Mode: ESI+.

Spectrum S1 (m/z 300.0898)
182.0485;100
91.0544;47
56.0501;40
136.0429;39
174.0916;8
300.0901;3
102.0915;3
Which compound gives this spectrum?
Ion C13H18NO5S+, likely [M+H]+ of C13H17NO5S; structure open. Likely class: Carboxylic acids and derivatives. Elutes at 130 s.
Assigned peaks: 300.0901 C13H18NO5S+ (precursor); 182.0485 C5H12NO4S+; 174.0916 C11H12NO+; 136.0429 C4H10NO2S+; 91.0544 C7H7+; 56.0501 C3H6N+
Candidates for C13H17NO5S [M+H]+, with the chance of each: 4-methylsulfonyl-2-[(2-phenylacetyl)amino]butanoic acid, CS(=O)(=O)CCC(NC(=O)Cc1ccccc1)C(=O)O (in silico): 0.23; none of these: 0.77

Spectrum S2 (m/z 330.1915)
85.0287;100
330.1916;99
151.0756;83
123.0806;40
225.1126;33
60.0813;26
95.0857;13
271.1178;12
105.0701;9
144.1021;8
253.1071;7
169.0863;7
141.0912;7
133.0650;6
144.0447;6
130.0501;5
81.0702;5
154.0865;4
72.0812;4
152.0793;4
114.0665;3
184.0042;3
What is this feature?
CAR 9:2;O2, C16H27NO6, [M+H]+; acylcarnitine by its class-specific fragments. Elutes at 131 s.
Assigned peaks: 330.1916 C16H28NO6+ (precursor); 271.1178 C13H19O6+ loss of C3H9N; 253.1071 C13H17O5+ loss of C3H11NO; 225.1126 C12H17O4+; 169.0863 C9H13O3+; 154.0865 C8H12NO2+; 151.0756 C9H11O2+; 144.1021 C7H14NO2+; 144.0447 C9H6NO+; 141.0912 C8H13O2+; 133.0650 C9H9O+; 130.0501 C5H8NO3+; 123.0806 C8H11O+; 105.0701 C8H9+; 95.0857 C7H11+; 85.0287 C4H5O2+; 81.0702 C6H9+; 72.0812 C4H10N+; 60.0813 C3H10N+

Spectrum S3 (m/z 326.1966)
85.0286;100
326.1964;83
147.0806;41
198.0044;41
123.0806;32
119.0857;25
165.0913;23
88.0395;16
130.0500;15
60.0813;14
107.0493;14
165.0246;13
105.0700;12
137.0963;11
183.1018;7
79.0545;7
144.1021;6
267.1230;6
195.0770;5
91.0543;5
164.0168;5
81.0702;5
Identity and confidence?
acylcarnitine; CAR 10:3;O; C17H27NO5; [M+H]+. Only the carbons, unsaturation and extra oxygens of the chain are known. Elutes at 131 s.
Assigned peaks: 326.1964 C17H28NO5+ (precursor); 267.1230 C14H19O5+ loss of C3H9N; 183.1018 C10H15O3+; 165.0913 C10H13O2+; 147.0806 C10H11O+; 144.1021 C7H14NO2+; 137.0963 C9H13O+; 130.0500 C5H8NO3+; 123.0806 C8H11O+; 119.0857 C9H11+; 107.0493 C7H7O+; 105.0700 C8H9+; 91.0543 C7H7+; 88.0395 C3H6NO2+; 85.0286 C4H5O2+; 81.0702 C6H9+; 79.0545 C6H7+; 60.0813 C3H10N+

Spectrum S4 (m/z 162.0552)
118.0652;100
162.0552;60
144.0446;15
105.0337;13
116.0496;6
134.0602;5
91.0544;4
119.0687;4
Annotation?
Neutral formula C9H7NO2 ([M+H]+); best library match Indole-3-carboxylic acid, SMILES O=C(O)c1c[nH]c2ccccc12. Elutes at 132 s.
Assigned peaks: 162.0552 C9H8NO2+ (precursor); 144.0446 C9H6NO+ loss of H2O; 134.0602 C8H8NO+ loss of CO; 118.0652 C8H8N+ loss of CO2; 116.0496 C8H6N+ loss of CH2O2; 91.0544 C7H7+ loss of C2HNO2

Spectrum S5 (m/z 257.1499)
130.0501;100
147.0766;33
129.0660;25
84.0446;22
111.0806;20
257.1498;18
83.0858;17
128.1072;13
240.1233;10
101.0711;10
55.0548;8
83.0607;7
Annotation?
Ion C12H21N2O4+, likely [M+H]+ of C12H20N2O4; structure open. Likely class: Carboxylic acids and derivatives. Elutes at 132 s.
Assigned peaks: 257.1498 C12H21N2O4+ (precursor); 240.1233 C12H18NO4+ loss of NH3; 147.0766 C5H11N2O3+; 130.0501 C5H8NO3+; 129.0660 C5H9N2O2+; 128.1072 C7H14NO+; 111.0806 C7H11O+; 101.0711 C4H9N2O+; 84.0446 C4H6NO+; 83.0858 C6H11+; 83.0607 C4H7N2+; 55.0548 C4H7+
Candidates for C12H20N2O4 [M+H]+, with the chance of each: N(2)-[(2E)-3-methylhex-2-enoyl]-glutamine, CCCC(C)=CC(=O)NC(CCC(N)=O)C(=O)O: 0.17; 5-amino-2-(hept-2-enoylamino)-5-oxopentanoic acid, CCCCC=CC(=O)NC(CCC(N)=O)C(=O)O (in silico): 0.06; none of these: 0.77

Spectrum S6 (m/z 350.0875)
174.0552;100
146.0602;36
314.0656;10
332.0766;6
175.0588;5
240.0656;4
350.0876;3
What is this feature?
Ion C16H16NO8+, likely [M+H]+ of C16H15NO8; structure open. Elutes at 133 s.
Assigned peaks: 350.0876 C16H16NO8+ (precursor); 332.0766 C16H14NO7+ loss of H2O; 314.0656 C16H12NO6+ loss of 2 H2O; 240.0656 C14H10NO3+; 174.0552 C10H8NO2+; 146.0602 C9H8NO+

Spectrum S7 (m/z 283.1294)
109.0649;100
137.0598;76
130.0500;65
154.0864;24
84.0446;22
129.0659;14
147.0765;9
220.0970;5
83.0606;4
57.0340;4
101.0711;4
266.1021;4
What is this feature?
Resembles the [M+H]+ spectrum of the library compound (CC=CC=CC(=O)NC(CCC(N)=O)C(=O)O, m/z 241.1183); the precursor differs by +C2H2O. Ion C13H19N2O5+, neutral C13H18N2O5. The formula is firmer than the structure. Elutes at 134 s.
Assigned peaks: 266.1021 C13H16NO5+ loss of NH3; 154.0864 C8H12NO2+; 147.0765 C5H11N2O3+; 137.0598 C8H9O2+; 130.0500 C5H8NO3+; 129.0659 C5H9N2O2+; 109.0649 C7H9O+; 101.0711 C4H9N2O+; 84.0446 C4H6NO+; 83.0606 C4H7N2+; 57.0340 C3H5O+

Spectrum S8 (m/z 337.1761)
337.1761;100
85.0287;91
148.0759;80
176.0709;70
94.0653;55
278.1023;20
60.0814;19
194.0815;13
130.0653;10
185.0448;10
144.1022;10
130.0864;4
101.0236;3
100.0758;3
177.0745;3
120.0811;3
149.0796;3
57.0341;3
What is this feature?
Ion C17H25N2O5+, likely [M+H]+ of C17H24N2O5; structure open. Elutes at 134 s.
Assigned peaks: 337.1761 C17H25N2O5+ (precursor); 278.1023 C14H16NO5+ loss of C3H9N; 194.0815 C10H12NO3+; 185.0448 C8H9O5+; 176.0709 C10H10NO2+; 148.0759 C9H10NO+; 144.1022 C7H14NO2+; 130.0864 C6H12NO2+; 130.0653 C9H8N+; 94.0653 C6H8N+; 85.0287 C4H5O2+; 60.0814 C3H10N+
Candidates for C17H24N2O5 [M+H]+, with the chance of each: C[N+](C)(C)CC(CC(=O)[O-])OC(=O)CCC(=O)Nc1ccccc1 (in silico): 0.22; none of these: 0.78

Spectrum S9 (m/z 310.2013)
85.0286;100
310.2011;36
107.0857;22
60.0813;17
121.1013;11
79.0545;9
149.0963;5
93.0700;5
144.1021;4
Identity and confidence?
Level 3: CAR 10:3 | C17H27NO4 | [M+H]+. Elutes at 134 s.
Assigned peaks: 310.2011 C17H28NO4+ (precursor); 149.0963 C10H13O+; 144.1021 C7H14NO2+; 121.1013 C9H13+; 107.0857 C8H11+; 93.0700 C7H9+; 85.0286 C4H5O2+; 79.0545 C6H7+; 60.0813 C3H10N+

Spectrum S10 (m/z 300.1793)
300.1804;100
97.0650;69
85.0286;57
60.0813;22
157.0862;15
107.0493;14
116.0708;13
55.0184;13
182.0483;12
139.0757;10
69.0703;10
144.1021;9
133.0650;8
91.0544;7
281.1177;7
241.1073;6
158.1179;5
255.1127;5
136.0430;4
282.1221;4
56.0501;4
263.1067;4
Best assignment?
acylcarnitine; CAR 8:2;O; C15H25NO5; [M+H]+. Only the carbons, unsaturation and extra oxygens of the chain are known. Elutes at 136 s.
Assigned peaks: 300.1804 C15H26NO5+ (precursor); 241.1073 C12H17O5+ loss of C3H9N; 158.1179 C8H16NO2+; 157.0862 C8H13O3+; 144.1021 C7H14NO2+; 139.0757 C8H11O2+; 133.0650 C9H9O+; 116.0708 C5H10NO2+; 107.0493 C7H7O+; 97.0650 C6H9O+; 91.0544 C7H7+; 85.0286 C4H5O2+; 69.0703 C5H9+; 60.0813 C3H10N+; 56.0501 C3H6N+; 55.0184 C3H3O+

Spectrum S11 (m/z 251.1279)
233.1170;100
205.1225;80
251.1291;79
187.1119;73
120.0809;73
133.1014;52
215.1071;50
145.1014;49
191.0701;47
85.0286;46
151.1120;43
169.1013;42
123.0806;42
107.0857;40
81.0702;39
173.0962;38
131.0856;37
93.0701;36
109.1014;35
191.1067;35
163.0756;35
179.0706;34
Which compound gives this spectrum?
The ion is best explained as C14H19O4+. Elutes at 136 s.
Assigned peaks: 251.1291 C14H19O4+ (precursor); 233.1170 C14H17O3+ loss of H2O; 215.1071 C14H15O2+ loss of 2 H2O; 205.1225 C13H17O2+ loss of CH2O2; 191.1067 C12H15O2+ loss of C2H4O2; 191.0701 C11H11O3+ loss of C3H8O; 187.1119 C13H15O+ loss of CH2O2 + H2O; 179.0706 C10H11O3+ loss of C4H8O; 173.0962 C12H13O+ loss of C2H6O3; 169.1013 C13H13+ loss of CH6O4; 163.0756 C10H11O2+ loss of C4H8O2; 151.1120 C10H15O+; 145.1014 C11H13+; 133.1014 C10H13+; 131.0856 C10H11+; 123.0806 C8H11O+; 109.1014 C8H13+; 107.0857 C8H11+; 93.0701 C7H9+; 85.0286 C4H5O2+; 81.0702 C6H9+

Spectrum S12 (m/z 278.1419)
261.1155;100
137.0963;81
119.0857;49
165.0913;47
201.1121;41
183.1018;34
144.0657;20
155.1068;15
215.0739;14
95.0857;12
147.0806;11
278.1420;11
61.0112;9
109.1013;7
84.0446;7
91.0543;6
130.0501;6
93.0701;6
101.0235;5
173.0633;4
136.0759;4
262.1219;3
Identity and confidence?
Ion formula C12H24NO4S+; adduct and structure open. Elutes at 137 s.
Assigned peaks: 278.1420 C12H24NO4S+ (precursor); 261.1155 C12H21O4S+ loss of NH3; 215.0739 C10H15O3S+ loss of C2H9NO; 201.1121 C10H17O4+ loss of C2H7NS; 183.1018 C10H15O3+ loss of C2H9NOS; 173.0633 C8H13O2S+; 165.0913 C10H13O2+; 155.1068 C9H15O2+; 147.0806 C10H11O+; 137.0963 C9H13O+; 119.0857 C9H11+; 109.1013 C8H13+; 101.0235 C4H5O3+; 95.0857 C7H11+; 93.0701 C7H9+; 91.0543 C7H7+; 61.0112 C2H5S+

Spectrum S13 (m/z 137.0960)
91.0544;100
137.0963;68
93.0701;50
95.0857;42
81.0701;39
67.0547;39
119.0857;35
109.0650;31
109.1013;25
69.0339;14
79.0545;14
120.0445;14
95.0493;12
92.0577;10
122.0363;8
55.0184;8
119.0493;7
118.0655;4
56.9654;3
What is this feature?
Ion formula C9H13O+; adduct and structure open. Elutes at 138 s.
Assigned peaks: 137.0963 C9H13O+ (precursor); 119.0857 C9H11+ loss of H2O; 109.1013 C8H13+ loss of CO; 109.0650 C7H9O+ loss of C2H4; 95.0857 C7H11+ loss of C2H2O; 95.0493 C6H7O+ loss of C3H6; 93.0701 C7H9+ loss of C2H4O; 91.0544 C7H7+ loss of C2H6O; 81.0701 C6H9+ loss of C3H4O; 79.0545 C6H7+ loss of C3H6O; 69.0339 C4H5O+ loss of C5H8; 67.0547 C5H7+ loss of C4H6O; 55.0184 C3H3O+ loss of C6H10

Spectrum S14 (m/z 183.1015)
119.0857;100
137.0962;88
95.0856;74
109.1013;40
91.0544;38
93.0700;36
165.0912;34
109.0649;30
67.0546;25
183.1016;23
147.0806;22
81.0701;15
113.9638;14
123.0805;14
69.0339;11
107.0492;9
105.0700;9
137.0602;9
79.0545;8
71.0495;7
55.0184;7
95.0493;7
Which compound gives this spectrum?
Ion formula C10H15O3+; adduct and structure open. Elutes at 139 s.
Assigned peaks: 183.1016 C10H15O3+ (precursor); 165.0912 C10H13O2+ loss of H2O; 147.0806 C10H11O+ loss of 2 H2O; 137.0962 C9H13O+ loss of CH2O2; 137.0602 C8H9O2+ loss of C2H6O; 123.0805 C8H11O+ loss of C2H4O2; 119.0857 C9H11+ loss of CH2O2 + H2O; 109.1013 C8H13+ loss of C2H2O3; 109.0649 C7H9O+ loss of C3H6O2; 107.0492 C7H7O+ loss of C3H8O2; 105.0700 C8H9+ loss of C2H6O3; 95.0856 C7H11+ loss of C3H4O3; 95.0493 C6H7O+ loss of C4H8O2; 93.0700 C7H9+ loss of C3H6O3; 91.0544 C7H7+ loss of C3H8O3; 81.0701 C6H9+; 79.0545 C6H7+; 71.0495 C4H7O+; 69.0339 C4H5O+; 67.0546 C5H7+; 55.0184 C3H3O+

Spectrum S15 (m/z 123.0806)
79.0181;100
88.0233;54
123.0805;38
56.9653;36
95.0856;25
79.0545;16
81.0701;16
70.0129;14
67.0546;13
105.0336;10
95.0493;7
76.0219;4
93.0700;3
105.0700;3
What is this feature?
Ion C8H11O+, likely [M+H]+ of C8H10O; structure open. Elutes at 141 s.
Assigned peaks: 123.0805 C8H11O+ (precursor); 95.0856 C7H11+ loss of CO; 95.0493 C6H7O+ loss of C2H4; 81.0701 C6H9+ loss of C2H2O; 79.0545 C6H7+ loss of C2H4O; 79.0181 C5H3O+ loss of C3H8; 67.0546 C5H7+ loss of C3H4O

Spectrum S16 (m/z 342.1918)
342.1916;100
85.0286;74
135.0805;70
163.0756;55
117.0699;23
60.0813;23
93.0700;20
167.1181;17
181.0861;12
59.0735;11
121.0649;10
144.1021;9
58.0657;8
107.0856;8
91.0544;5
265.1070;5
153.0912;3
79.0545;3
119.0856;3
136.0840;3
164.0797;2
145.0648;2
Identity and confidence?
Level 3: CAR 10:3;O2 | C17H27NO6 | [M+H]+. The places of the oxygens and of any double bond are not determined. Elutes at 141 s.
Assigned peaks: 342.1916 C17H28NO6+ (precursor); 265.1070 C14H17O5+ loss of C3H11NO; 181.0861 C10H13O3+; 163.0756 C10H11O2+; 153.0912 C9H13O2+; 144.1021 C7H14NO2+; 135.0805 C9H11O+; 121.0649 C8H9O+; 119.0856 C9H11+; 117.0699 C9H9+; 107.0856 C8H11+; 93.0700 C7H9+; 91.0544 C7H7+; 85.0286 C4H5O2+; 79.0545 C6H7+; 60.0813 C3H10N+; 58.0657 C3H8N+

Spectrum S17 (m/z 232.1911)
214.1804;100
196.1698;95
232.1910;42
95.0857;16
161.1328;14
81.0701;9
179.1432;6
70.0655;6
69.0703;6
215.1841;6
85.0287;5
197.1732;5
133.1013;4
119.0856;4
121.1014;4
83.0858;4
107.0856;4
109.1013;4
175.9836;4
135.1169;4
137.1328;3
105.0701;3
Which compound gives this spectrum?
Ion C12H26NO3+, likely [M+H]+ of C12H25NO3; structure open. Elutes at 142 s.
Assigned peaks: 232.1910 C12H26NO3+ (precursor); 214.1804 C12H24NO2+ loss of H2O; 196.1698 C12H22NO+ loss of 2 H2O; 179.1432 C12H19O+ loss of 2 H2O + NH3; 161.1328 C12H17+ loss of H9NO3; 133.1013 C10H13+ loss of C2H13NO3; 119.0856 C9H11+; 95.0857 C7H11+; 85.0287 C4H5O2+; 81.0701 C6H9+; 70.0655 C4H8N+; 69.0703 C5H9+

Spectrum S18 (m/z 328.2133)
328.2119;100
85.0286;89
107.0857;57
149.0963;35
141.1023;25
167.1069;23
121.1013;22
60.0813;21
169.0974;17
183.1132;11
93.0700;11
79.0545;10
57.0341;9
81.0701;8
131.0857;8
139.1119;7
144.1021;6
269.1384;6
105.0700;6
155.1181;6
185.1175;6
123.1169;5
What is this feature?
Level 3: CAR 10:2;O | C17H29NO5 | [M+H]+. Elutes at 142 s.
Assigned peaks: 328.2119 C17H30NO5+ (precursor); 269.1384 C14H21O5+ loss of C3H9N; 185.1175 C10H17O3+; 167.1069 C10H15O2+; 149.0963 C10H13O+; 144.1021 C7H14NO2+; 139.1119 C9H15O+; 131.0857 C10H11+; 123.1169 C9H15+; 121.1013 C9H13+; 107.0857 C8H11+; 105.0700 C8H9+; 93.0700 C7H9+; 85.0286 C4H5O2+; 81.0701 C6H9+; 79.0545 C6H7+; 60.0813 C3H10N+; 57.0341 C3H5O+

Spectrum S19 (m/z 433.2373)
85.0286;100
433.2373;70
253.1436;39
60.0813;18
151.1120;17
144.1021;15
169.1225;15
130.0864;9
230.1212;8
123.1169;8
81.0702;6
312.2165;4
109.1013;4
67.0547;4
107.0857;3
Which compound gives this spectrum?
Ion C20H37N2O6S+, likely [M+H]+ of C20H36N2O6S; structure open. Elutes at 142 s.
Assigned peaks: 433.2373 C20H37N2O6S+ (precursor); 312.2165 C17H30NO4+; 253.1436 C14H21O4+; 230.1212 C11H20NO2S+; 169.1225 C10H17O2+; 151.1120 C10H15O+; 144.1021 C7H14NO2+; 130.0864 C6H12NO2+; 123.1169 C9H15+; 85.0286 C4H5O2+; 81.0702 C6H9+; 60.0813 C3H10N+
Candidates for C20H36N2O6S [M+H]+, with the chance of each: CCCCCC=CC(CC(=O)OC(CC(=O)[O-])C[N+](C)(C)C)SCC(N)C(=O)O (in silico): 0.14; CCCCCC=CC(CC(=O)OC(CCC(=O)[O-])[N+](C)(C)C)SCC(N)C(=O)O (in silico): 0.03; none of these: 0.83

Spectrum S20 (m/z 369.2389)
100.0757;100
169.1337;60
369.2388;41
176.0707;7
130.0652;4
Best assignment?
Ion formula probably C19H33N2O5+. Elutes at 142 s.
Assigned peaks: 369.2388 C19H33N2O5+ (precursor); 176.0707 C10H10NO2+; 169.1337 C9H17N2O+; 100.0757 C5H10NO+

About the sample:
Source: Homo sapiens
Instrument: Q Exactive
Preparation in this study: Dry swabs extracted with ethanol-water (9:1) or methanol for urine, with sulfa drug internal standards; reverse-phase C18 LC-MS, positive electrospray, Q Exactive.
Material: urine
Clinical group: healthy
Method: C18 positive ESI, Q Exactive
Extract: methanol
Project: Amerindians UrbanizationGradient
Keywords: feces, urine, skin, urban
Repository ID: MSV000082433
